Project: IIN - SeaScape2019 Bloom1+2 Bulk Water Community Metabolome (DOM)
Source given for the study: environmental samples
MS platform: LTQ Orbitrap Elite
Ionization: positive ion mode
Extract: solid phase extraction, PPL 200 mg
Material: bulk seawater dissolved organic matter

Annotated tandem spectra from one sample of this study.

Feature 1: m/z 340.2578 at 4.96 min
strong (>30%): 322.248 [C18H32N3O2+] 340.259 [C18H34N3O3+ precursor]
medium (5-30%): 209.164 [C12H21N2O+] 213.196 [C12H25N2O+]
weak (<5%): 227.175 [C12H23N2O2+] 294.170 322.129
Result: C18H34N3O3+; most likely C18H33N3O3 as [M+H]+. No structure assigned.
Chance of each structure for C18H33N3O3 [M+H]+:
O=C1CCCCCNC(=O)CCCCCNC(=O)CCCCCN1: 19%
O=C1CCCCCNC(=O)CCCCC(=O)NCCCCCCN1 (in silico): 10%
none of these: 71%

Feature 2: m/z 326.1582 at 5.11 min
strong (>30%): 280.154 [C15H22NO4+] 326.159 [C16H24NO6+ precursor]
medium (5-30%): 95.086 140.070 [C7H10NO2+] 161.096 [C11H13O+] 175.111 [C12H15O+] 202.122 [C13H16NO+] 203.106 [C13H15O2+] 207.137 [C13H19O2+] 220.133 [C13H18NO2+] 230.117 [C14H16NO2+] 234.148 [C14H20NO2+] 248.128 [C14H18NO3+] 262.143 [C15H20NO3+] 266.139 [C14H20NO4+] 294.133 [C15H20NO5+] 308.113 308.148 [C16H22NO5+]
Result: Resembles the [M+H]+ spectrum of 3-Pyrrolidineacetic acid, 2-carboxy-4-[(1Z,3E,5R)-5-carboxy-1-methyl-1,3-hexadien-1-yl]-, (2S,3S,4S)- (CC(=CC=CC(C)C(=O)O)C1CNC(C(=O)O)C1CC(=O)O, m/z 312.1442); the precursor differs by +CH2. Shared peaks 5, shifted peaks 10. Formula C16H23NO6, [M+H]+. The formula is firmer than the structure.

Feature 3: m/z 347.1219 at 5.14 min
strong (>30%): 347.122 [C17H19N2O6+ precursor]
medium (5-30%): 166.049 [C8H8NO3+] 182.081 [C9H12NO3+] 226.085 [C14H12NO2+] 268.096 [C16H14NO3+] 269.092 [C15H13N2O3+] 283.106 [C16H15N2O3+] 286.106 [C16H16NO4+] 287.102 [C15H15N2O4+] 301.118 [C16H17N2O4+] 311.101 [C17H15N2O4+] 319.128 [C16H19N2O5+] 329.111 [C17H17N2O5+]
weak (<5%): 138.055 [C7H8NO2+] 164.070 [C9H10NO2+] 241.096 [C14H13N2O2+] 256.096 [C15H14NO3+] 267.113 [C16H15N2O2+]
Result: C17H19N2O6+; most likely C17H18N2O6 as [M+H]+. No structure assigned.
